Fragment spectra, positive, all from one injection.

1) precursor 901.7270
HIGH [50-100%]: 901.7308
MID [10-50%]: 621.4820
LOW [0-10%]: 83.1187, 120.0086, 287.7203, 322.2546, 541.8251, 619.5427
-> Unassigned.

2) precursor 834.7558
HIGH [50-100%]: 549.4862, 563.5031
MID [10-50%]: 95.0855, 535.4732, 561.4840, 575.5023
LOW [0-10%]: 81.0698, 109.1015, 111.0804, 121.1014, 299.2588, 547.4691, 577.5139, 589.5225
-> triacylglycerol; TG 49:2; C52H96O6; [M+NH4]+.
Assigned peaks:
  81.0698 C6H9+
  95.0855 C7H11+
  109.1015 C8H13+
  111.0804 C7H11O+
  121.1014 C9H13+
  299.2588 C18H35O3+
  535.4732 C34H63O4+
  549.4862 C35H65O4+
  563.5031 C36H67O4+
  575.5023 C37H67O4+

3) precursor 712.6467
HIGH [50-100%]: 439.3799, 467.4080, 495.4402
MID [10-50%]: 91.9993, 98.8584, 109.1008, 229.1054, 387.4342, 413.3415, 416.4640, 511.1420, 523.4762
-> triacylglycerol; TG 40:0; C43H82O6; [M+NH4]+. Sum composition; the individual chains are not resolved.
Assigned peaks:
  109.1008 C8H13+
  439.3799 C27H51O4+
  495.4402 C31H59O4+

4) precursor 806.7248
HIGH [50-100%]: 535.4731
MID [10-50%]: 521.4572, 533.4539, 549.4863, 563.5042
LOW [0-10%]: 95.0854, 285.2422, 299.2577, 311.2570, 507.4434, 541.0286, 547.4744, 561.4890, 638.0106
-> Lipid: TG 47:2 (C50H92O6, [M+NH4]+).
Assigned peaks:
  95.0854 C7H11+
  285.2422 C17H33O3+
  299.2577 C18H35O3+
  521.4572 C33H61O4+
  535.4731 C34H63O4+
  547.4744 C35H63O4+
  549.4863 C35H65O4+
  561.4890 C36H65O4+
  563.5042 C36H67O4+

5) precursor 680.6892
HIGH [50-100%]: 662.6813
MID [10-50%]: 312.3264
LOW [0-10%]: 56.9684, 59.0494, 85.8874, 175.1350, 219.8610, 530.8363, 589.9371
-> Likely formula C44H89NO3 ([M+H]+, ion C44H90NO3+). Likely class: Sphingolipids.
Assigned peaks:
  59.0494 C3H7O+
  312.3264 C20H42NO+
  662.6813 C44H88NO2+

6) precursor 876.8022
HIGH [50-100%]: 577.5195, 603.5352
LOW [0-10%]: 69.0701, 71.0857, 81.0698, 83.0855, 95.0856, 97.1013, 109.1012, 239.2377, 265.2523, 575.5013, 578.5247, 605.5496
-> triacylglycerol; TG 52:2; C55H102O6; [M+NH4]+. Sum composition; the individual chains are not resolved.
Assigned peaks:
  69.0701 C5H9+
  81.0698 C6H9+
  83.0855 C6H11+
  95.0856 C7H11+
  265.2523 C18H33O+
  577.5195 C37H69O4+
  603.5352 C39H71O4+
  605.5496 C39H73O4+

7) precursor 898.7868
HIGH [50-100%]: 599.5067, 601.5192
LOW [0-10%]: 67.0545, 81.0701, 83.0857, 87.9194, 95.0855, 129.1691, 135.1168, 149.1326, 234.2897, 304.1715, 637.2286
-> Level 3: TG 54:5 | C57H100O6 | [M+NH4]+.
Assigned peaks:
  67.0545 C5H7+
  81.0701 C6H9+
  83.0857 C6H11+
  95.0855 C7H11+
  149.1326 C11H17+
  601.5192 C39H69O4+

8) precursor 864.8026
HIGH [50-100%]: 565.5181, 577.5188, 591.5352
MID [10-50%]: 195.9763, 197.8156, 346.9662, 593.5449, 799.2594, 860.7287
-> triacylglycerol; TG 51:1; C54H102O6; [M+NH4]+.
Assigned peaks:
  565.5181 C36H69O4+
  577.5188 C37H69O4+
  591.5352 C38H71O4+

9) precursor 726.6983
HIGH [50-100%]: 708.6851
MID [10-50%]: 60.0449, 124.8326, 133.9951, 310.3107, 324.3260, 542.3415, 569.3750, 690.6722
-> Lipid Cer 45:0;O4 (C45H91NO5, [M+H]+); chains and positions are not fixed.
Assigned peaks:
  60.0449 C2H6NO+
  310.3107 C20H40NO+
  324.3260 C21H42NO+
  708.6851 C45H90NO4+

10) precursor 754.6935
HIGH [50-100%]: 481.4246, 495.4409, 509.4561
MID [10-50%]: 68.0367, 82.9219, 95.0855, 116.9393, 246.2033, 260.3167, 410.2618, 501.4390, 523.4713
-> Level 3: TG 43:0 | C46H88O6 | [M+NH4]+. Only the total of carbons and double bonds is known.
Assigned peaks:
  95.0855 C7H11+
  481.4246 C30H57O4+
  495.4409 C31H59O4+
  509.4561 C32H61O4+
  523.4713 C33H63O4+

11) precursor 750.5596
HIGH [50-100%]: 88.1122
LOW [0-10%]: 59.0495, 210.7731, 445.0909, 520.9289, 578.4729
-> Not annotated.

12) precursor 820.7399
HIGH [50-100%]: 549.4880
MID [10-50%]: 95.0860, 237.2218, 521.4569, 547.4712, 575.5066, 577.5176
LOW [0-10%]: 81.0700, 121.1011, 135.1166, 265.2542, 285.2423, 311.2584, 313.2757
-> triacylglycerol; TG 48:2; C51H94O6; [M+NH4]+.
Assigned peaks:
  81.0700 C6H9+
  95.0860 C7H11+
  121.1011 C9H13+
  135.1166 C10H15+
  237.2218 C16H29O+
  285.2423 C17H33O3+
  311.2584 C19H35O3+
  521.4569 C33H61O4+
  547.4712 C35H63O4+
  549.4880 C35H65O4+
  577.5176 C37H69O4+

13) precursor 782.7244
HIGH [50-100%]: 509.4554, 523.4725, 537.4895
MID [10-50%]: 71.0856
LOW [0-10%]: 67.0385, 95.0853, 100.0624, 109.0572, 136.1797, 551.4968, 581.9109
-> [M+NH4]+ of TG 45:0, C48H92O6 (rule-based lipid annotation).
Assigned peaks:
  71.0856 C5H11+
  95.0853 C7H11+
  509.4554 C32H61O4+
  523.4725 C33H63O4+
  537.4895 C34H65O4+

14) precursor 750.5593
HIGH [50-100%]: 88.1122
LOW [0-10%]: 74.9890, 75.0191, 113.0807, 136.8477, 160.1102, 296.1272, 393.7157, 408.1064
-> No confident match or formula.

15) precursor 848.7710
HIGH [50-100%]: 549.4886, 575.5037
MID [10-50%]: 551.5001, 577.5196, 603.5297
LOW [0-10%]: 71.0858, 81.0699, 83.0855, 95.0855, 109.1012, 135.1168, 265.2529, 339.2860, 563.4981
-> Level 3: TG 50:2 | C53H98O6 | [M+NH4]+. Sum composition; the individual chains are not resolved.
Assigned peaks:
  71.0858 C5H11+
  81.0699 C6H9+
  83.0855 C6H11+
  95.0855 C7H11+
  109.1012 C8H13+
  135.1168 C10H15+
  265.2529 C18H33O+
  549.4886 C35H65O4+
  575.5037 C37H67O4+
  577.5196 C37H69O4+

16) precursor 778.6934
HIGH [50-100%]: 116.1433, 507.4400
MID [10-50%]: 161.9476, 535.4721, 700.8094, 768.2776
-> Composition C48H92NO6+; not identified further.
Assigned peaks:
  507.4400 C32H59O4+
  535.4721 C34H63O4+

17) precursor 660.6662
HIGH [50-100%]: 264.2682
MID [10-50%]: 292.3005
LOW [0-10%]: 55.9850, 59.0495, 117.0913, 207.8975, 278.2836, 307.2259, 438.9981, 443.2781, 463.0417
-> Fragments are those of a ceramide. Mass fits Cer 44:1;O2, C44H87NO3, as [M+H-H2O]+.
Assigned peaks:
  59.0495 C3H7O+
  117.0913 C6H13O2+
  264.2682 C18H34N+
  278.2836 C19H36N+
  292.3005 C20H38N+

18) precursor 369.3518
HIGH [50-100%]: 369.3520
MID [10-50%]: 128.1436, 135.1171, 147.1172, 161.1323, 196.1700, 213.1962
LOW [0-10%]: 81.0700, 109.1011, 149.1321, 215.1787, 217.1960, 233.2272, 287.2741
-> Composition C27H45+; not identified further.
Assigned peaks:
  81.0700 C6H9+
  109.1011 C8H13+
  135.1171 C10H15+
  147.1172 C11H15+
  149.1321 C11H17+
  161.1323 C12H17+
  215.1787 C16H23+
  217.1960 C16H25+
  233.2272 C17H29+
  287.2741 C21H35+
  369.3520 precursor

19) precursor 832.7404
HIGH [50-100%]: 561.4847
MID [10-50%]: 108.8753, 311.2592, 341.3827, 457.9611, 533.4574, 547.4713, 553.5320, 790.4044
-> triacylglycerol; TG 49:3; C52H94O6; [M+NH4]+. Only the total of carbons and double bonds is known.
Assigned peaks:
  311.2592 C19H35O3+
  533.4574 C34H61O4+
  547.4713 C35H63O4+

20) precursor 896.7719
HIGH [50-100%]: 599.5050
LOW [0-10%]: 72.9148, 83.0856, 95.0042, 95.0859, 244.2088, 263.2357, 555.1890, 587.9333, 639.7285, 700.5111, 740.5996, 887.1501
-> triacylglycerol; TG 54:6; C57H98O6; [M+NH4]+.
Assigned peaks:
  83.0856 C6H11+
  95.0859 C7H11+
  599.5050 C39H67O4+

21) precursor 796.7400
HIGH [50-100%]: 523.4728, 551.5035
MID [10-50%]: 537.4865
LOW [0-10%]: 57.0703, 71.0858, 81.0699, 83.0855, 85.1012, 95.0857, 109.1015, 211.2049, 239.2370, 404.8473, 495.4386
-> Level 3: TG 46:0 | C49H94O6 | [M+NH4]+.
Assigned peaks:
  71.0858 C5H11+
  83.0855 C6H11+
  95.0857 C7H11+
  211.2049 C14H27O+
  239.2370 C16H31O+
  523.4728 C33H63O4+
  537.4865 C34H65O4+
  551.5035 C35H67O4+

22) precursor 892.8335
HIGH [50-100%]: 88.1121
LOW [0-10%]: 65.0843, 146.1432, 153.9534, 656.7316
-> Composition C56H110NO6+; not identified further. Likely class: Glycerolipids.

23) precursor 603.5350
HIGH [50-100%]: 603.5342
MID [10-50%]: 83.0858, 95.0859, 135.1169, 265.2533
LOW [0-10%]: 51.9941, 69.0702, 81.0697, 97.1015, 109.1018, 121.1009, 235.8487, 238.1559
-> Composition C39H71O4+; not identified further.
Assigned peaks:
  51.9941 C3O+•
  69.0702 C5H9+
  81.0697 C6H9+
  83.0858 C6H11+
  95.0859 C7H11+
  97.1015 C7H13+
  109.1018 C8H13+
  121.1009 C9H13+
  135.1169 C10H15+
  238.1559 C14H22O3+•
  265.2533 C18H33O+
  603.5342 precursor

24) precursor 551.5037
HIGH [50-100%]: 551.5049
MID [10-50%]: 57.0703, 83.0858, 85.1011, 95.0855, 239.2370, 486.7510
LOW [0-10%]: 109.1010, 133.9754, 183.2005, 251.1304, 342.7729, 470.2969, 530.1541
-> Composition C35H67O4+; not identified further.
Assigned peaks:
  57.0703 C4H9+
  83.0858 C6H11+
  85.1011 C6H13+
  95.0855 C7H11+
  109.1010 C8H13+
  239.2370 C16H31O+
  551.5049 precursor

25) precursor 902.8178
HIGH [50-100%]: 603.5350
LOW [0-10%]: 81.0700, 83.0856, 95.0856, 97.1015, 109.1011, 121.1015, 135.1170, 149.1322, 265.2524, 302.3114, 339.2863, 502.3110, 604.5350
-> Lipid: TG 54:3 (C57H104O6, [M+NH4]+).
Assigned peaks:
  95.0856 C7H11+
  265.2524 C18H33O+
  603.5350 C39H71O4+

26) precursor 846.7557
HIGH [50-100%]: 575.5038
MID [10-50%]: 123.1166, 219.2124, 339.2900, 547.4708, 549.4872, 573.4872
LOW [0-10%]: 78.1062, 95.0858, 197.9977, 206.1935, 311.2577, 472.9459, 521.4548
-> Level 3: TG 50:3 | C53H96O6 | [M+NH4]+. Sum composition; the individual chains are not resolved.
Assigned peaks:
  95.0858 C7H11+
  123.1166 C9H15+
  311.2577 C19H35O3+
  339.2900 C21H39O3+
  547.4708 C35H63O4+
  549.4872 C35H65O4+
  573.4872 C37H65O4+
  575.5038 C37H67O4+

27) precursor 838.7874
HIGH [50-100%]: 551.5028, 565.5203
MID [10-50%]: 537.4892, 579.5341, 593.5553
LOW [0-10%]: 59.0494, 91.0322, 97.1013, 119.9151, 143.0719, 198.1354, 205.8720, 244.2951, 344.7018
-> Lipid: TG 49:0 (C52H100O6, [M+NH4]+). Sum composition; the individual chains are not resolved.
Assigned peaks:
  59.0494 C3H7O+
  97.1013 C7H13+
  537.4892 C34H65O4+
  551.5028 C35H67O4+
  565.5203 C36H69O4+
  579.5341 C37H71O4+

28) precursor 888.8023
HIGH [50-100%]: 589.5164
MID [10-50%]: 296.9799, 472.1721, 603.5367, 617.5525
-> Lipid: TG 53:3 (C56H102O6, [M+NH4]+). Sum composition; the individual chains are not resolved.
Assigned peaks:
  603.5367 C39H71O4+
  617.5525 C40H73O4+

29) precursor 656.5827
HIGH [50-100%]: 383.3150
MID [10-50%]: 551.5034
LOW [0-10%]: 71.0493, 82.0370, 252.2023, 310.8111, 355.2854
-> Likely formula C39H74O6 ([M+NH4]+, ion C39H78NO6+).
Assigned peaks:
  71.0493 C4H7O+
  355.2854 C21H39O4+
  383.3150 C23H43O4+
  551.5034 C35H67O4+

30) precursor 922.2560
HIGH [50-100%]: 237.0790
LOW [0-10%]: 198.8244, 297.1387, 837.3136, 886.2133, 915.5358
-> Unassigned.

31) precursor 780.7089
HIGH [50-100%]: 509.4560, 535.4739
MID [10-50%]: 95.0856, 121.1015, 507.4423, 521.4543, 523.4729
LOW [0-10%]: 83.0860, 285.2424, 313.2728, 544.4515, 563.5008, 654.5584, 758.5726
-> Level 3: TG 45:1 | C48H90O6 | [M+NH4]+.
Assigned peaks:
  83.0860 C6H11+
  95.0856 C7H11+
  121.1015 C9H13+
  285.2424 C17H33O3+
  507.4423 C32H59O4+
  509.4560 C32H61O4+
  523.4729 C33H63O4+
  535.4739 C34H63O4+

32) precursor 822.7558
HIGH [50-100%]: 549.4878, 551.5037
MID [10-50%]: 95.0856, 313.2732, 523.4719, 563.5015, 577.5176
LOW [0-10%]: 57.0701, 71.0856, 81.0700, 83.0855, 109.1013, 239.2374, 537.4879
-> [M+NH4]+ of TG 48:1, C51H96O6 (rule-based lipid annotation). Only the total of carbons and double bonds is known.
Assigned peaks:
  57.0701 C4H9+
  71.0856 C5H11+
  81.0700 C6H9+
  83.0855 C6H11+
  95.0856 C7H11+
  109.1013 C8H13+
  239.2374 C16H31O+
  313.2732 C19H37O3+
  523.4719 C33H63O4+
  537.4879 C34H65O4+
  549.4878 C35H65O4+
  551.5037 C35H67O4+
  577.5176 C37H69O4+

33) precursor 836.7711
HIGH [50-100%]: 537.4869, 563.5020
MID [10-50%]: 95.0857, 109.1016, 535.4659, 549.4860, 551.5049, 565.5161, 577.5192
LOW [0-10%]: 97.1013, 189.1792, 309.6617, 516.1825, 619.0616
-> [M+NH4]+ of TG 49:1, C52H98O6 (rule-based lipid annotation). Only the total of carbons and double bonds is known.
Assigned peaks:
  95.0857 C7H11+
  97.1013 C7H13+
  109.1016 C8H13+
  537.4869 C34H65O4+
  551.5049 C35H67O4+
  563.5020 C36H67O4+
  577.5192 C37H69O4+

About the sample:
Source: Homo sapiens
Instrument: Thermo Q Exactive Orbitrap
Study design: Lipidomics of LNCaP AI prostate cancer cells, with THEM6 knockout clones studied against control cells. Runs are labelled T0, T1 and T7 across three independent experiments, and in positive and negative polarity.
Extract: butanol-methanol (1:1)
Material: LNCaP AI cells
Method: positive polarity, reversed-phase C18
Sample: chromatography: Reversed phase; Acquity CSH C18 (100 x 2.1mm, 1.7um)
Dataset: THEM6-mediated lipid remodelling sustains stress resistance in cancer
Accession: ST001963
